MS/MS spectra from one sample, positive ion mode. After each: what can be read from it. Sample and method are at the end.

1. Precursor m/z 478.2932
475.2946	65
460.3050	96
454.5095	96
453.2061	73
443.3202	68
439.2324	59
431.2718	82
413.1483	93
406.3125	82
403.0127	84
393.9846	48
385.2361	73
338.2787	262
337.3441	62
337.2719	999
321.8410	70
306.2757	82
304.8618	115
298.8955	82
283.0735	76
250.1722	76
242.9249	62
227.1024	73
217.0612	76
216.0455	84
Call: Fragments are those of a lysophosphatidylethanolamine. Mass fits LPE 18:2, C23H44NO7P, as [M+H]+. tR 4.2 min.
Fragment ions: 217.0612 C9H14O4P+; 227.1024 C8H20O5P+; 306.2757 C20H36NO+; 337.2719 C21H37O3+; 338.2787 C17H41NO3P+

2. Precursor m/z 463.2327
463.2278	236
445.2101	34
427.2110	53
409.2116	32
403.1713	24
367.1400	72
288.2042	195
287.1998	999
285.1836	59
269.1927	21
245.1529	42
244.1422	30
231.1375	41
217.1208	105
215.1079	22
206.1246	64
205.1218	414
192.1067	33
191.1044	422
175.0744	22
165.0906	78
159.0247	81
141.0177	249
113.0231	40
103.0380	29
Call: Composition C25H35O8+; not identified further. tR 3.8 min.
Fragment ions: 141.0177 C6H5O4+; 165.0906 C10H13O2+; 191.1044 C12H15O2+; 205.1218 C13H17O2+; 217.1208 C14H17O2+; 231.1375 C15H19O2+; 245.1529 C16H21O2+; 285.1836 C19H25O2+; 287.1998 C19H27O2+; 367.1400 C18H23O8+ (C7H12 lost); 427.2110 C25H31O6+ (2 H2O lost); 463.2278 precursor

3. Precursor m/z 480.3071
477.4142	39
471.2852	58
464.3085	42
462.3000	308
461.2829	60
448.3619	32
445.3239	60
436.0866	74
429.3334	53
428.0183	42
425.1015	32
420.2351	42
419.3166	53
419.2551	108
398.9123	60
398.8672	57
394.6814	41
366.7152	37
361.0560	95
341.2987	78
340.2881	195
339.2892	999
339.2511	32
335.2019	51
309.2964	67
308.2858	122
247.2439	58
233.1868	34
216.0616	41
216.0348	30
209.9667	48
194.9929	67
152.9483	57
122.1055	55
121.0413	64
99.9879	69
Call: Level 3: LPE 18:1 | C23H46NO7P | [M+H]+. tR 4.4 min.
Fragment ions: 216.0616 C5H15NO6P+; 339.2892 C21H39O3+; 419.2551 C21H40O6P+ (C2H7NO lost); 462.3000 C23H45NO6P+ (H2O lost)

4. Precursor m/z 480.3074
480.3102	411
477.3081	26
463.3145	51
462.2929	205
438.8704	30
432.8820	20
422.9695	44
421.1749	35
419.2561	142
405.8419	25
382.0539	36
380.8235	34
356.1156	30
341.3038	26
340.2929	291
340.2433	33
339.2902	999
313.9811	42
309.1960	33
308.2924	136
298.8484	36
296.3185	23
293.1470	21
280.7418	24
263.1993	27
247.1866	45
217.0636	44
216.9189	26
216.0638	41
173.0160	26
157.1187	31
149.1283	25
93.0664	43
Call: Fragments are those of a lysophosphatidylethanolamine. Mass fits LPE 18:1, C23H46NO7P, as [M+H]+. tR 4.4 min.
Fragment ions: 308.2924 C20H38NO+; 339.2902 C21H39O3+; 419.2561 C21H40O6P+ (C2H7NO lost); 462.2929 C23H45NO6P+ (H2O lost); 480.3102 precursor

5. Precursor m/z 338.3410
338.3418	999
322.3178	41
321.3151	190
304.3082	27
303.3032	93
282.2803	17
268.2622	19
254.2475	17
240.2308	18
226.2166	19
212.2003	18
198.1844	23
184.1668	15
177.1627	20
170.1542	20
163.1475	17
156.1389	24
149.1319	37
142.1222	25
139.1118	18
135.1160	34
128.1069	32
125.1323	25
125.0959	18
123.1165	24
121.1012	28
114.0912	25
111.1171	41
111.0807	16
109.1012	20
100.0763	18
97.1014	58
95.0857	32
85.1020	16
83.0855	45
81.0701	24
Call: C22H43NO, seen as [M+H]+: FA 22:1 amide. tR 5.9 min.
Fragment ions: 81.0701 C6H9+; 83.0855 C6H11+; 85.1020 C6H13+; 95.0857 C7H11+; 97.1014 C7H13+; 100.0763 C5H10NO+; 109.1012 C8H13+; 111.0807 C7H11O+; 111.1171 C8H15+; 114.0912 C6H12NO+; 121.1012 C9H13+; 123.1165 C9H15+; 125.0959 C8H13O+; 125.1323 C9H17+; 128.1069 C7H14NO+; 135.1160 C10H15+; 139.1118 C9H15O+; 142.1222 C8H16NO+; 149.1319 C11H17+; 156.1389 C9H18NO+; 163.1475 C12H19+; 170.1542 C10H20NO+; 177.1627 C13H21+; 184.1668 C11H22NO+; 198.1844 C12H24NO+; 212.2003 C13H26NO+; 226.2166 C14H28NO+; 240.2308 C15H30NO+ (C7H14 lost); 254.2475 C16H32NO+ (C6H12 lost); 268.2622 C17H34NO+ (C5H10 lost); 282.2803 C18H36NO+ (C4H8 lost); 303.3032 C22H39+ (H2O + NH3 lost); 321.3151 C22H41O+ (NH3 lost); 338.3418 precursor

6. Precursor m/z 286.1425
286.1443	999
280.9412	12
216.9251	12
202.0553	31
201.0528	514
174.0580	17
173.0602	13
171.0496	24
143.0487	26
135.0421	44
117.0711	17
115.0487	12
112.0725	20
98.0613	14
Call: C17H19NO3, seen as [M+H]+. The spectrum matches Piperine, O=C(C=CC=Cc1ccc2c(c1)OCO2)N1CCCCC1 (MSI level 2). Regioisomers cannot be ruled out by MS2. tR 3.9 min.
Fragment ions: 135.0421 C8H7O2+; 143.0487 C10H7O+; 173.0602 C11H9O2+ (*C=CC=Cc1ccc2c(c1)OCO2); 201.0528 C12H9O3+ (*C(=O)C=CC=Cc1ccc2c(c1)OCO2); 286.1443 precursor

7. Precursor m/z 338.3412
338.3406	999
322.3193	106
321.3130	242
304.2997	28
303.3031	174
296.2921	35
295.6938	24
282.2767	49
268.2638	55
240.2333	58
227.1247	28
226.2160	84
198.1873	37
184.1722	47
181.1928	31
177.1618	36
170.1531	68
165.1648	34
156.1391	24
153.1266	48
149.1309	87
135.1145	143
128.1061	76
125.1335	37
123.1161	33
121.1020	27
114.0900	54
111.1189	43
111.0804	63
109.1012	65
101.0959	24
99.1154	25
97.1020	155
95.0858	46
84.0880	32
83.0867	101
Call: Composition C22H44NO+; not identified further. tR 5.9 min.
Fragment ions: 83.0867 C6H11+; 95.0858 C7H11+; 97.1020 C7H13+; 99.1154 C7H15+; 101.0959 C6H13O+; 109.1012 C8H13+; 111.0804 C7H11O+; 114.0900 C6H12NO+; 121.1020 C9H13+; 123.1161 C9H15+; 125.1335 C9H17+; 128.1061 C7H14NO+; 149.1309 C11H17+; 153.1266 C10H17O+; 156.1391 C9H18NO+; 165.1648 C12H21+; 170.1531 C10H20NO+; 177.1618 C13H21+; 181.1928 C13H25+; 226.2160 C14H28NO+; 240.2333 C15H30NO+ (C7H14 lost); 268.2638 C17H34NO+ (C5H10 lost); 282.2767 C18H36NO+ (C4H8 lost); 296.2921 C19H38NO+ (C3H6 lost); 303.3031 C22H39+ (H2O + NH3 lost); 304.2997 C21H38N+ (CH6O lost); 321.3130 C22H41O+ (NH3 lost); 338.3406 precursor

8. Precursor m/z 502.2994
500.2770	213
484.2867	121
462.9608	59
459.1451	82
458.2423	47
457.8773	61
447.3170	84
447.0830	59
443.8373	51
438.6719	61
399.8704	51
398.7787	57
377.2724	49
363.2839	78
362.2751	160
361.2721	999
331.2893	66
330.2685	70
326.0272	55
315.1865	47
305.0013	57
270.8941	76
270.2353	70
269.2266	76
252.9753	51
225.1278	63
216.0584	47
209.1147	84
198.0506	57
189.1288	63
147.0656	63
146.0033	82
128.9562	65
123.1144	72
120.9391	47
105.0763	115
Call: Not annotated. tR 4.3 min.

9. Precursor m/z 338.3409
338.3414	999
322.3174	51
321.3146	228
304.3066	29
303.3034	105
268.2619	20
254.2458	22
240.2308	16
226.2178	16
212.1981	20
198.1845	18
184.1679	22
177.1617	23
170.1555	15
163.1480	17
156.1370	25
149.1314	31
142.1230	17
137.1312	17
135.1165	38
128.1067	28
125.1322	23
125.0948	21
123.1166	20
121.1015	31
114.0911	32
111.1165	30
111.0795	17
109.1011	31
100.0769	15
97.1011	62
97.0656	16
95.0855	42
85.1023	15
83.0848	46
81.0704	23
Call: FA 22:1 amide, C22H43NO, [M+H]+ (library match). Double-bond position and branching are not determined. tR 6.0 min.
Fragment ions: 81.0704 C6H9+; 83.0848 C6H11+; 85.1023 C6H13+; 95.0855 C7H11+; 97.0656 C6H9O+; 97.1011 C7H13+; 100.0769 C5H10NO+; 109.1011 C8H13+; 111.0795 C7H11O+; 111.1165 C8H15+; 114.0911 C6H12NO+; 121.1015 C9H13+; 123.1166 C9H15+; 125.0948 C8H13O+; 125.1322 C9H17+; 128.1067 C7H14NO+; 135.1165 C10H15+; 137.1312 C10H17+; 142.1230 C8H16NO+; 149.1314 C11H17+; 156.1370 C9H18NO+; 163.1480 C12H19+; 177.1617 C13H21+; 184.1679 C11H22NO+; 198.1845 C12H24NO+; 212.1981 C13H26NO+; 226.2178 C14H28NO+; 240.2308 C15H30NO+ (C7H14 lost); 254.2458 C16H32NO+ (C6H12 lost); 268.2619 C17H34NO+ (C5H10 lost); 303.3034 C22H39+ (H2O + NH3 lost); 321.3146 C22H41O+ (NH3 lost); 338.3414 precursor

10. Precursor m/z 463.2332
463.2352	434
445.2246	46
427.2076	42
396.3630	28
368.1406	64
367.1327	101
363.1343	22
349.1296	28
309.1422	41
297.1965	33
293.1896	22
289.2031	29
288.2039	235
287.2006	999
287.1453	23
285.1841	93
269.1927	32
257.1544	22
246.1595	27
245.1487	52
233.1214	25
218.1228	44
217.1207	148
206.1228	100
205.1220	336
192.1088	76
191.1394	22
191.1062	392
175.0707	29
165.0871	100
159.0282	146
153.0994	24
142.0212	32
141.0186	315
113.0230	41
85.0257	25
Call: Composition C25H35O8+; not identified further. tR 3.8 min.
Fragment ions: 113.0230 C5H5O3+; 141.0186 C6H5O4+; 159.0282 C6H7O5+; 191.1062 C12H15O2+; 205.1220 C13H17O2+; 217.1207 C14H17O2+; 285.1841 C19H25O2+; 287.2006 C19H27O2+; 427.2076 C25H31O6+ (2 H2O lost); 445.2246 C25H33O7+ (H2O lost); 463.2352 precursor

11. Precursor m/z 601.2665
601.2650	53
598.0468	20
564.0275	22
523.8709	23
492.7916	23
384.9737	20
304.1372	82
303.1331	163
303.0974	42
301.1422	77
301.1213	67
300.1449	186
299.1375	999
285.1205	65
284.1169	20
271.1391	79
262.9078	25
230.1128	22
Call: Composition C33H37N4O7+; not identified further. Likely class: Tetrapyrroles and derivatives. tR 3.6 min.
Fragment ions: 271.1391 C11H19N4O4+; 299.1375 C17H19N2O3+; 300.1449 C14H22NO6+; 301.1213 C21H17O2+; 303.1331 C16H19N2O4+; 304.1372 C13H22NO7+; 601.2650 precursor

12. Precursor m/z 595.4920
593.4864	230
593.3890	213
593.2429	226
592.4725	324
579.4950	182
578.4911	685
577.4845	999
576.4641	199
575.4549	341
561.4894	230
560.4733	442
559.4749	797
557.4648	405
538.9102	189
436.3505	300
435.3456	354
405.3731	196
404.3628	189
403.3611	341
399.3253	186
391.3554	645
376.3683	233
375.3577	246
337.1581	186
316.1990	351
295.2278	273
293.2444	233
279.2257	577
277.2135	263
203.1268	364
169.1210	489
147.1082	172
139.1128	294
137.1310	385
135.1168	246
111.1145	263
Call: Tentative composition C36H67O6+. tR 5.7 min.
Fragment ions: 135.1168 C10H15+; 137.1310 C10H17+; 139.1128 C9H15O+; 169.1210 C10H17O2+; 203.1268 C10H19O4+; 277.2135 C18H29O2+; 293.2444 C19H33O2+; 295.2278 C18H31O3+; 375.3577 C26H47O+; 391.3554 C26H47O2+; 405.3731 C27H49O2+; 435.3456 C27H47O4+; 559.4749 C36H63O4+ (2 H2O lost); 577.4845 C36H65O5+ (H2O lost)

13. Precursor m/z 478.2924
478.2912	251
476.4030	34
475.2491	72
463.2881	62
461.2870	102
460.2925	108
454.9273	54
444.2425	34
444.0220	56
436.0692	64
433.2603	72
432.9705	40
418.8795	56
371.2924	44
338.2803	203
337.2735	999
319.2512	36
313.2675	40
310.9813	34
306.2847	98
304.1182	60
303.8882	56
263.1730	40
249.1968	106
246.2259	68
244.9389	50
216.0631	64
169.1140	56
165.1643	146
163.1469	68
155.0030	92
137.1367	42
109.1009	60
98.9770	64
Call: lysophosphatidylethanolamine; LPE 18:2; C23H44NO7P; [M+H]+. tR 4.2 min.
Fragment ions: 109.1009 C8H13+; 163.1469 C12H19+; 165.1643 C12H21+; 337.2735 C21H37O3+; 338.2803 C17H41NO3P+; 478.2912 precursor

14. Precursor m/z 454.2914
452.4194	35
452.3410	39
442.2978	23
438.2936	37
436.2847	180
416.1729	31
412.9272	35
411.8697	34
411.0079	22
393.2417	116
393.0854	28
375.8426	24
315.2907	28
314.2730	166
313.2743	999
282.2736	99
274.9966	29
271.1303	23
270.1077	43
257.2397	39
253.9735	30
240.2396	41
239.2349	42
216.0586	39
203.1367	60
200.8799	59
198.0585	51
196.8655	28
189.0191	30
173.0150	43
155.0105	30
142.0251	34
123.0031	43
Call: Lipid: LPE 16:0 (C21H44NO7P, [M+H]+). The spectrum gives chain length, not branching or attachment site. tR 4.3 min.
Fragment ions: 239.2349 C16H31O+; 270.1077 C9H21NO6P+; 313.2743 C19H37O3+; 393.2417 C19H38O6P+ (C2H7NO lost); 436.2847 C21H43NO6P+ (H2O lost)

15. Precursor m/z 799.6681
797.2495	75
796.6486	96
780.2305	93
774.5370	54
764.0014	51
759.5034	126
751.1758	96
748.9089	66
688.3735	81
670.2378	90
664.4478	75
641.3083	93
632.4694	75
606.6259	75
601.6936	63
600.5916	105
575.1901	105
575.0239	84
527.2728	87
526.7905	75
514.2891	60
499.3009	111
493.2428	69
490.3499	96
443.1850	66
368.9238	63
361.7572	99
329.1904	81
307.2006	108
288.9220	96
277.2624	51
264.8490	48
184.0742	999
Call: [M+H]+ of SM 41:2;O2, C46H91N2O6P (rule-based lipid annotation). tR 5.0 min.

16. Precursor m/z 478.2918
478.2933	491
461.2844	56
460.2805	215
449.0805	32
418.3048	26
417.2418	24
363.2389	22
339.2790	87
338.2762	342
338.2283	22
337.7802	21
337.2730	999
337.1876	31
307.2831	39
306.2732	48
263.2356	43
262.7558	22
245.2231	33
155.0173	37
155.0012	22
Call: LPE 18:2, C23H44NO7P, [M+H]+; lysophosphatidylethanolamine by its class-specific fragments. Double-bond position and branching are not determined. tR 4.2 min.
Fragment ions: 263.2356 C18H31O+; 337.2730 C21H37O3+; 460.2805 C23H43NO6P+ (H2O lost); 478.2933 precursor

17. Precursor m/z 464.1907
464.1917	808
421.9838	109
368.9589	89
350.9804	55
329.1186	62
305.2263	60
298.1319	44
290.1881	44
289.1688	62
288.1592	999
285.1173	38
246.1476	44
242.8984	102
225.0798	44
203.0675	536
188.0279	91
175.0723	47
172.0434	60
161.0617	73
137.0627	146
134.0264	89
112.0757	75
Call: C23H30NO9+; most likely C23H29NO9 as [M+H]+. No structure assigned. tR 3.1 min.
Possible structures for C23H29NO9 [M+H]+ (probability): 21% COc1cc(C=CC=CC(=O)N2CCCCC2)ccc1OC1OC(C(=O)O)C(O)C(O)C1O (in silico); 3% COc1ccc(C=CC=CC(=O)N2CCCCC2)cc1OC1OC(C(=O)O)C(O)C(O)C1O (in silico); 76% something else
Fragment ions: 112.0757 C6H10NO+; 172.0434 C3H10NO7+; 203.0675 C12H11O3+; 246.1476 C15H20NO2+; 288.1592 C17H22NO3+; 290.1881 C21H24N+; 464.1917 precursor

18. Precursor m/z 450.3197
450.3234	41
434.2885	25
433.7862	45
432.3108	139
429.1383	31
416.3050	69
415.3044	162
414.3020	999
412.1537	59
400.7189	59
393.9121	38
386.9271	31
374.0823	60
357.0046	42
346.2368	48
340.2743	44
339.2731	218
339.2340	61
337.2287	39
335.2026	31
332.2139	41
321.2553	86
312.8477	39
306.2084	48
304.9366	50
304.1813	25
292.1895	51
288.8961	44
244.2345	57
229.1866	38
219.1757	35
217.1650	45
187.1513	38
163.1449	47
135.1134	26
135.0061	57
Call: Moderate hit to glycodeoxycholic acid, CC(CCC(=O)NCC(=O)O)C1CCC2C3CCC4CC(O)CCC4(C)C3CC(O)C12C; C26H43NO5 as [M+H]+. The formula is firmer than the structure. Could also be Glycohyodeoxycholic acid (CC(CCC(=O)NCC(=O)O)C1CCC2C3CC(O)C4CC(O)CCC4(C)C3CCC12C). tR 3.8 min.
Fragment ions: 321.2553 C24H33+; 414.3020 C26H40NO3+ (2 H2O lost); 432.3108 C26H42NO4+ (H2O lost); 450.3234 precursor

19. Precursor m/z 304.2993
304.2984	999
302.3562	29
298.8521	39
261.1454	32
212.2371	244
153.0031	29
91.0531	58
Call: Composition C21H38N+; not identified further. tR 4.4 min.
Fragment ions: 91.0531 C7H7+; 212.2371 C14H30N+ (C7H8 lost); 304.2984 precursor

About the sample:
Source: Homo sapiens
MS platform: maXis
Study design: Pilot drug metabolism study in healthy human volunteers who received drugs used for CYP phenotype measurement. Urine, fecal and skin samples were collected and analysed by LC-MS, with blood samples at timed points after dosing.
Study: DrugMetabolism
Tags: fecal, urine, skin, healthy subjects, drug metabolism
